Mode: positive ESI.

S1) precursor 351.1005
94.0627:6 98.0227:6[C4H4NO2+] 107.0466:7 114.0373:98[C5H8NS+] 115.0396:5 116.0324:7 142.0311:23[C6H8NOS+] 157.0147:6 157.0469:5 160.0422:100[C6H10NO2S+] 161.0485:9 162.0376:8 166.0162:5 176.0675:5
Identity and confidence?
Formula C16H18N2O5S, ion [M+H]+. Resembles penicillin v (CC1(C)SC2C(NC(=O)COc3ccccc3)C(=O)N2C1C(=O)O) but not peak for peak; possibly an isomer. Retention time: 278 s.

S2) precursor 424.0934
114.0368:11[C5H8NS+] 116.0301:8 122.0947:20 160.0417:8[C6H10NO2S+] 182.0244:100[C6H9NNaO2S+] 183.0276:13 184.0200:7 188.1059:9[C12H14NO+] 198.0943:9 239.0689:7 248.0815:9 265.0574:69[C13H10N2NaO3+] 266.0599:10 369.1828:8
Annotation?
[M+Na]+ of C19H19N3O5S: oxacillin, Cc1onc(-c2ccccc2)c1C(=O)NC1C(=O)N2C1SC(C)(C)C2C(=O)O, or an isomer much like it. Class: Carboxylic acids and derivatives. (p = 1.00). Retention time: 288 s.
Chance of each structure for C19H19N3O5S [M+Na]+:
  oxacillin, Cc1onc(-c2ccccc2)c1C(=O)NC1C(=O)N2C1SC(C)(C)C2C(=O)O (100%)
  something else (0%)

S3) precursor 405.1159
122.0948:8 160.0456:9 243.0724:6 275.0440:6 304.0685:9 314.0916:6[C16H13FN3O3+] 324.0930:9 344.0998:70[C18H13F3N3O+] 345.1058:10 359.1142:8 387.1050:59[C19H14F3N4O2+] 387.1520:6 388.1038:16 405.1158:100[precursor]
Annotation?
Tentative: Tosufloxacin (C19H15F3N4O3, [M+H]+), NC1CCN(c2nc3c(cc2F)c(=O)c(C(=O)O)cn3-c2ccc(F)cc2F)C1, or a close isomer. Retention time: 291 s.

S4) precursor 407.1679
105.0703:11[C8H9+] 107.0852:13[C8H11+] 145.1010:44[C11H13+] 151.1096:11[C8H16NaO+] 163.1117:96[C11H15O+] 164.1153:15 173.0951:11[C12H13O+] 189.1262:11[C13H17O+] 221.1531:11[C14H21O2+] 261.1457:100[C14H22NaO3+] 262.1483:20 289.1397:11[C15H22NaO4+] 387.1065:15 405.1144:22
Best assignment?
Tentative: Artesunate (C19H28O8, [M+Na]+), CC1CCC2C(C)C(OC(=O)CCC(=O)O)OC3OC4(C)CCC1C32OO4, or a close isomer. Belongs to Lipids and lipid-like molecules > Prenol lipids. Retention time: 336 s.

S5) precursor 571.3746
297.1823:100[C18H26NaO2+] 298.1853:15 315.1924:36[C18H28NaO3+] 316.1960:7
Identity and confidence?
Ion formula C36H52NaO4+; adduct and structure open. (p = 0.94). Retention time: 300 s.

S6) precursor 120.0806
78.0436:11 91.0542:10[C7H7+] 102.0476:11 102.9553:7 103.0544:100[C8H7+] 104.0507:12 105.0394:7 117.0813:9 120.0773:7
What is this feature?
Ion formula C8H10N+; adduct and structure open. Possibly formed in the source. (p = 0.98). Retention time: 39 s.

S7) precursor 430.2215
116.0697:100[C5H10NO2+] 117.0723:13 151.0756:82[C9H11O2+] 158.0713:13[C11H10O+•] 165.0908:22[C10H13O2+] 174.0694:14 175.0692:10 189.0904:72[C12H13O2+] 190.0929:14 206.1173:9[C12H16NO2+] 296.1434:14[C22H18N+] 327.1575:40[C20H23O4+] 329.1732:16[C20H25O4+] 430.2203:77[precursor]
Which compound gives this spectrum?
Ion formula C24H32NO6+; adduct and structure open. (p = 1.00). Retention time: 201 s.
Chance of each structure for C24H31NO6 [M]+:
  COc1ccc(CC2c3cc(OC)c(OC)cc3CC[N+]2(C)CCC(=O)[O-])cc1OC (51%)
  something else (49%)

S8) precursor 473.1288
294.0792:2 395.1067:1 396.1093:1 404.0706:1[C23H16Cl2N3+] 406.0682:1 429.0661:4[C24H15Cl2N4+] 430.0727:2[C24H16Cl2N4+•] 431.0807:18[C24H17Cl2N4+] 432.0831:4 433.0787:9 434.0833:2 435.0818:1 445.0775:1 473.1292:100[precursor]
Which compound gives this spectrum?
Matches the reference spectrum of Clofazimine. Formula C27H22Cl2N4, ion [M+H]+, structure CC(C)N=c1cc2n(-c3ccc(Cl)cc3)c3ccccc3nc-2cc1Nc1ccc(Cl)cc1. Retention time: 361 s.

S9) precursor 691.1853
160.0419:6[C6H10NO2S+] 176.0700:14[C10H10NO2+] 181.0728:15[C10H10N2Na+] 182.0245:59[C6H9NNaO2S+] 198.0524:100[C10H9NNaO2+] 199.0560:12 216.0619:5 239.0783:5[C12H12N2NaO2+] 285.1053:5 313.0970:15 329.0931:5 357.0864:95 358.0906:14 359.0847:8
Which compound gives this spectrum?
Ion formula C32H36N4NaO8S2+; adduct and structure open. (p = 0.99). Retention time: 259 s.

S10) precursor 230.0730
117.0544:4 118.0644:10[C8H8N+] 139.0565:3 167.0723:100[C12H9N+•] 168.0759:20 180.0808:10[C13H10N+] 194.0963:5[C14H12N+] 195.1013:4 201.0341:12[C12H8ClN+•] 202.0417:11[C12H9ClN+] 203.0410:7 204.0405:6 228.0598:4 230.0723:86[precursor]
Identity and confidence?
Ion formula C14H13ClN+; adduct and structure open. (p = 1.00). Retention time: 201 s.
Chance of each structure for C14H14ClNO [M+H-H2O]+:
  3-(4-chlorophenyl)-3-pyridin-2-ylpropan-1-ol, OCCC(c1ccc(Cl)cc1)c1ccccn1 (19%)
  something else (81%)

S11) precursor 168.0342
81.9725:6 96.9870:7 99.0016:9[C3H3N2S+] 107.0349:22[C4H3N4+] 108.0160:6 108.0383:5 108.9859:14[C4HN2S+] 123.9960:6[C4H2N3S+] 126.0117:36[C4H4N3S+] 134.0458:49[C5H4N5+] 151.0069:100[C5H3N4S+] 152.0093:9 153.0033:9 168.0345:19[precursor]
Annotation?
[M+H]+ of C5H5N5S. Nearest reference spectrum 6-Thioguanine, Nc1nc(S)c2[nH]cnc2n1; the fit is partial, so an isomer is as likely. (Organoheterocyclic compounds / Imidazopyrimidines). Retention time: 26 s.

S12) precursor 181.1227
77.0380:22[C6H5+] 91.0533:100[C7H7+] 93.0695:28[C7H9+] 101.0023:55 105.0689:36[C8H9+] 107.0850:70[C8H11+] 119.0849:33[C9H11+] 121.0640:27[C8H9O+] 121.0994:68 130.0773:24[C10H10+•] 134.9197:24 135.1174:38[C10H15+] 163.1100:24 181.1219:21[precursor]
Best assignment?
Likely formula C11H16O2 ([M+H]+, ion C11H17O2+). (p = 0.94). Retention time: 284 s.
Chance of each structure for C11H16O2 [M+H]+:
  Dihydroactinidiolide, CC1(C)CCCC2(C)OC(=O)C=C12 (13%)
  something else (87%)

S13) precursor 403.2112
105.0687:8[C8H9+] 121.0640:16[C8H9O+] 145.1008:10[C11H13+] 163.1120:100[C11H15O+] 164.1157:9 265.1586:10[C19H21O+] 283.1692:11[C19H23O2+] 285.1842:9[C19H25O2+] 301.1800:12[C19H25O3+ (*C1(O)CCC2C3CC=C4CC(=O)CCC4(C)C3C(=O)CC21C)] 307.1680:8[C21H23O2+] 325.1782:15[C21H25O3+] 343.1900:34[C21H27O4+ (*CC(=O)C1(O)CCC2C3CC=C4CC(=O)CCC4(C)C3C(=O)CC21C)] 361.2000:10[C21H29O5+] 403.2110:34[precursor]
Identity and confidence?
Cortisone acetate, C23H30O6, [M+H]+, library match (level 2). SMILES C(C)(=O)OCC(=O)C1(O)CCC2C3CC=C4CC(=O)CCC4(C)C3C(=O)CC21C. Retention time: 304 s.

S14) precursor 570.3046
151.0747:5[C9H11O2+] 165.0901:4[C10H13O2+] 189.0906:7[C12H13O2+] 256.1541:100[C13H22NO4+] 257.1578:13 278.0896:6 327.1565:5[C20H23O4+] 335.1469:13[C18H23O6+] 370.2010:6[C22H28NO4+] 570.3048:23[precursor]
Which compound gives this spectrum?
Ion formula C32H44NO8+; adduct and structure open. Class: Isoquinolines and derivatives. (p = 0.93). Retention time: 264 s.
Chance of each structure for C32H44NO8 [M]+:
  C=CC(=O)OCCCCCOC(=O)CC[N+]1(C)CCc2cc(OC)c(OC)cc2C1Cc1ccc(OC)c(OC)c1 (30%)
  C=CC(=O)OCCCCCOC(=O)CC[N+]1(C)Cc2cc(OC)c(OC)cc2C(Cc2ccc(OC)c(OC)c2)C1 (3%)
  something else (67%)

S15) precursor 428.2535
97.0759:11[C5H9N2+] 98.0834:28 101.1073:10[C5H13N2+] 111.0897:10 113.1059:16 114.1142:9 155.1177:25[C8H15N2O+] 179.0686:12[C8H9N3O2+•] 245.1532:9[C16H21O2+] 264.1439:9 279.1695:79[C15H23N2O3+ (*CN1CCN(CC(O)COc2ccccc2OC)CC1)] 280.1747:18 304.2007:8[C17H26N3O2+ (*CC(O)CN1CCN(CC(=O)Nc2c(C)cccc2C)CC1)] 428.2533:100[precursor]
Which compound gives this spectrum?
[M+H]+, C24H33N3O4, COc1ccccc1OCC(O)CN1CCN(CC(=O)Nc2c(C)cccc2C)CC1, Ranolazine [level 2]. Retention time: 245 s.

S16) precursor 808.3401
369.0845:16 383.0843:7 506.1653:5 662.2828:15[C37H41N3NaO7+] 663.2857:10[C34H44N2NaO10+] 716.2875:10[C43H42NO9+] 717.2952:6[C37H46N2NaO11+] 748.3175:17[C41H47N3NaO9+] 749.3236:12 750.3312:5[C41H49N3NaO9+] 776.3115:41[C42H47N3NaO10+] 777.3191:19[C42H48N3NaO10+•] 778.3199:5 808.3400:100[precursor]
What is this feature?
[M+Na]+ of C43H51N3O11: Rifaximin, COC1C=COC2(C)Oc3c(C)c(O)c4c(O)c(c5c(nc6cc(C)ccn65)c4c3C2=O)NC(=O)C(C)=CC=CC(C)C(O)C(C)C(O)C(C)C(OC(C)=O)C1C, or an isomer much like it. (p = 0.96). Retention time: 347 s.
Chance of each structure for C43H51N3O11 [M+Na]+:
  Rifaximin, COC1C=COC2(C)Oc3c(C)c(O)c4c(O)c(c5c(nc6cc(C)ccn65)c4c3C2=O)NC(=O)C(C)=CC=CC(C)C(O)C(C)C(O)C(C)C(OC(C)=O)C1C (35%)
  COC1C=COC2(C)Oc3c(C)c(O)c4c(c3C2=O)C(=N)C(Nc2ccccc2)=C(NC(=O)C(C)=CC=CC(C)C(O)C(C)C(O)C(C)C(OC(C)=O)C1C)C4=O (6%)
  CCc1ccn2c(c1)nc1c3c4c5cc(O)c3c(O)c(c12)NC(=O)C(C)=CC=CC(C)C(O)C(C)C(O)C(C)C(OC(C)=O)C(C)C(OC)C=COC(C)(O5)C4=O (4%)
  COC1C=COC2(C)Oc3c(C)c(O)c4c(O)c(c5c(nc6c(C)cccn65)c4c3C2=O)NC(=O)C(C)=CC=CC(C)C(O)C(C)C(O)C(C)C(OC(C)=O)C1C (3%)
  something else (52%)

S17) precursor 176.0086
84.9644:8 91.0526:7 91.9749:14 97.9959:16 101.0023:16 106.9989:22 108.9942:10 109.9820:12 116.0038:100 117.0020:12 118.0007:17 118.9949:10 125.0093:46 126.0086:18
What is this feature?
No annotation. Retention time: 148 s.

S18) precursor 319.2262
91.0539:41[C7H7+] 105.0695:100[C8H9+] 119.0857:39[C9H11+] 129.0684:45 131.0840:57 133.0642:68[C9H9O+] 133.0998:30 147.0801:53[C10H11O+] 159.1156:31[C12H15+] 162.9734:52 180.9841:39 203.1429:41[C14H19O+] 273.2194:36[C19H29O+] 301.2178:37
Which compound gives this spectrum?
Ion formula C20H31O3+; adduct and structure open. (p = 1.00). Retention time: 295 s.

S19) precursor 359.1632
96.0795:10 97.0643:100[C6H9O+] 98.0666:9 98.0949:13 101.0399:4 113.0404:21 130.0684:31[C6H12NS+] 142.0855:4[C7H12NO2+] 156.0842:10[C8H14NS+] 184.0970:5[C9H14NO3+] 200.0744:18[C9H14NO2S+] 202.0900:21[C9H16NO2S+] 219.1168:15[C9H19N2O2S+] 263.1095:7[C15H19O2S+]
Identity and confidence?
Level 3: C16H26N2O5S | [M+H]+ | Cilastatin or isomer | CC1(C)CC1C(=O)NC(=CCCCCSCC(N)C(=O)O)C(=O)O. Class: Organic acids and derivatives > Carboxylic acids and derivatives. Retention time: 178 s.

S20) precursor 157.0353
46.0402:4 65.9109:4 69.0081:4 73.8889:3 79.0211:100[C2H7OS+] 80.0221:9 81.0163:19 97.9939:4 98.9803:4 109.9819:3 116.0019:5 117.0015:4 125.0089:4[C3H9OS2+] 128.0633:3
Best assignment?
Ion formula C4H13O2S2+; adduct and structure open. (p = 0.99). Retention time: 115 s.

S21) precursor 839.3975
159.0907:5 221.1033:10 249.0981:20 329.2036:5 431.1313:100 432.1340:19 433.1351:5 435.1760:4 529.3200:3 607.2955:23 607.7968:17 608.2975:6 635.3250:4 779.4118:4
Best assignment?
No confident match or formula. Retention time: 241 s.

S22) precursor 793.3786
122.0963:100[C8H12N+] 192.1029:18 214.0852:27[C13H12NO2+] 240.1027:28[C15H14NO2+] 291.1488:18[C19H19N2O+] 323.1750:69[C20H23N2O2+] 324.1790:31 483.2109:30[C26H31N2O7+] 541.2181:26 640.2632:29[C36H38N3O8+] 641.2677:16 662.3055:21[C36H44N3O9+] 672.2886:17[C37H42N3O9+] 710.3034:15[C40H44N3O9+]
Best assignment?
Likely formula C45H52N4O9 ([M+H]+, ion C45H53N4O9+). Class: Vinca alkaloids. (p = 0.91). Retention time: 303 s.
Chance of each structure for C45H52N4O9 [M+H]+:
  CCC1=CC2CN(C1)Cc1c([nH]c3ccccc13)C(C(=O)OC)(c1cc3c(cc1OC)N(C=O)C1C(O)(C(=O)OC)C(OC(C)=O)C4(CC)C=CCN5CCC31C54)C2 (in silico) (17%)
  something else (83%)

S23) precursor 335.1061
87.0258:3[C4H7S+] 91.0541:11[C7H7+ benzyl/tropylium] 98.0232:13[C4H4NO2+] 114.0368:88[C5H8NS+] 115.0388:6 116.0323:5 142.0311:5[C6H8NOS+] 160.0429:100[C6H10NO2S+] 161.0452:7 162.0381:4 176.0708:98[C10H10NO2+] 177.0733:9 189.0691:18
What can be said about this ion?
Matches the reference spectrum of Penicillin G. Formula C16H18N2O4S, ion [M+H]+, structure CC1(C)SC2C(N=C(O)Cc3ccccc3)C(=O)N2C1C(=O)O. Class: Organic acids and derivatives / Carboxylic acids and derivatives. Retention time: 258 s.

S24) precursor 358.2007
151.0753:46[C9H11O2+ (*Cc1ccc(OC)c(OC)c1)] 158.0733:12 165.0905:12[C10H13O2+] 174.0678:9 189.0905:39[C12H13O2+] 190.0901:8 191.0939:7 192.1011:4[C11H14NO2+] 206.1174:100[C12H16NO2+ (*C1c2cc(OC)c(OC)cc2CCN1C)] 207.1210:13 296.1409:10[C19H20O3+•] 312.1350:4 327.1561:10 358.2000:9[precursor]
What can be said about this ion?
Level 2: Laudanosine | C21H27NO4 | [M+H]+ | COc1ccc(CC2c3cc(OC)c(OC)cc3CCN2C)cc1OC. Belongs to Organoheterocyclic compounds / Isoquinolines and derivatives. Retention time: 210 s.

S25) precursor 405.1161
275.0408:3 292.0666:2[C17H8F2N3+] 304.0716:3 314.0920:3[C16H13FN3O3+] 316.0671:3 324.0922:3[C18H12F2N3O+] 344.0997:28[C18H13F3N3O+] 345.1015:5 348.0569:2[C16H9F3N3O3+] 377.0880:2 387.1061:49[C19H14F3N4O2+] 388.1071:8 389.1070:2 405.1164:100
Annotation?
Formula C19H15F3N4O3, ion [M+H]+. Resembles Tosufloxacin (c1(F)cc2c(=O)c(C(=O)O)cn(-c3ccc(F)cc3F)c2nc1N1CCC(N)C1) but not peak for peak; possibly an isomer. Retention time: 252 s.

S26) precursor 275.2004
91.0538:37[C7H7+] 105.0686:44 107.0849:28[C8H11+] 109.0641:100[C7H9O+] 135.1156:31[C10H15+] 145.1005:65[C11H13+] 171.1176:29 183.1167:29 185.1322:34[C14H17+] 187.1475:40[C14H19+] 199.1482:38[C15H19+] 239.1790:43[C18H23+] 257.1910:64 275.2007:79[precursor]
Best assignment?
Likely formula C18H26O2 ([M+H]+, ion C18H27O2+). (p = 0.94). Retention time: 299 s.
Chance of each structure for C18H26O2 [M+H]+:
  Nandrolone, CC12CCC3C4CCC(=O)C=C4CCC3C1CCC2O (41%)
  something else (59%)

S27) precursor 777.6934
323.9637:5 350.9753:12 379.9535:10 450.8686:3 576.7636:4 577.7711:4 604.7834:20 633.7611:16 718.6540:7 731.6883:100[C46H92NaO4+] 732.6888:16 777.6921:6[precursor]
Best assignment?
Ion formula C47H94NaO6+; adduct and structure open. Class: Carboxylic acids and derivatives. (p = 0.92). Retention time: 288 s.

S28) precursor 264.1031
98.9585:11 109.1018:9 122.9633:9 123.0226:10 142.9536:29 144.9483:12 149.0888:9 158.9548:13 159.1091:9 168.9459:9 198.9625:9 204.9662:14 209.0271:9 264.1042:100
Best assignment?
No confident match or formula. Retention time: 306 s.

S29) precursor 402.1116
114.0371:71[C5H8NS+] 128.0506:9 130.0650:24[C9H8N+] 144.0444:75[C9H6NO+] 145.0488:9 160.0430:100[C6H10NO2S+] 161.0444:8 172.0757:44[C11H10NO+] 186.0549:9 188.0708:25[C11H10NO2+] 199.0851:13[C12H11N2O+] 243.0766:53[C13H11N2O3+] 344.0991:17 387.1064:18
What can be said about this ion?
[M+H]+ of C19H19N3O5S. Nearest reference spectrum oxacillin, Cc1onc(-c2ccccc2)c1C(=O)NC1C(=O)N2C1SC(C)(C)C2C(=O)O; the fit is partial, so an isomer is as likely. Compound class: Organic acids and derivatives > Carboxylic acids and derivatives. Retention time: 290 s.

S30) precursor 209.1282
86.0955:60[C5H12N+] 95.0597:50[C5H7N2+] 96.0671:43 109.0758:9[C6H9N2+] 121.0741:15 123.0927:10 130.1602:10 132.1015:54[C6H14NO2+] 135.0942:14 147.0894:12 163.0858:11[C9H11N2O+] 163.1249:23 164.1230:12 209.1285:100[precursor]
What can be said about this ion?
Ion formula C11H17N2O2+; adduct and structure open. (p = 1.00). Retention time: 29 s.

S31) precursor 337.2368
91.0543:80[C7H7+] 93.0693:78[C7H9+] 95.0850:65[C7H11+] 105.0689:88[C8H9+] 107.0851:78[C8H11+] 119.0844:61[C9H11+] 129.0686:78 131.0854:94[C10H11+] 143.0842:61[C11H11+] 145.1004:100[C11H13+] 147.1177:73 185.1313:56[C14H17+] 203.1421:54[C14H19O+] 301.2151:80[C20H29O2+]
What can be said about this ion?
Ion formula C20H33O4+; adduct and structure open. (p = 1.00). Retention time: 294 s.

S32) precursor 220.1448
92.0488:7[C6H6N+] 103.0172:11 104.0486:24[C7H6N+] 106.0650:13[C7H8N+] 118.0516:25[C7H6N2+•] 130.0289:12 132.0452:7 133.0756:17[C8H9N2+] 135.0905:27[C8H11N2+] 147.0565:14 153.0414:12 161.0706:100[C9H9N2O+] 162.0747:12 178.0969:14[C9H12N3O+]
What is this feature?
Likely formula C12H17N3O ([M+H]+, ion C12H18N3O+). Class: Benzene and substituted derivatives. (p = 0.94). Retention time: 208 s.
Chance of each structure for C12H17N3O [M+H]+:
  4-[(methylhydrazinylidene)methyl]-N-propan-2-ylbenzamide, CNN=Cc1ccc(C(=O)NC(C)C)cc1 (49%)
  something else (51%)

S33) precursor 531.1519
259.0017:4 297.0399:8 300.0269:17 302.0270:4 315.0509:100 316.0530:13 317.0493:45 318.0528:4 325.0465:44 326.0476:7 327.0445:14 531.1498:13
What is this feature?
Unknown. Retention time: 224 s.

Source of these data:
Instrument: maXis
Preparation in this study: 137 standards mixed equimolar at 10 uM, diluted 1:10 to 100 pM, injected in triplicate with washes; Bruker maXis, positive mode.
This injection: material: 137 standards mixture; method: maXis, positive mode; dose: 5uM; run type: standard
Dataset: 137 Standards maXis No Background Positive
Keywords: 137 Standards, Calibration Curve
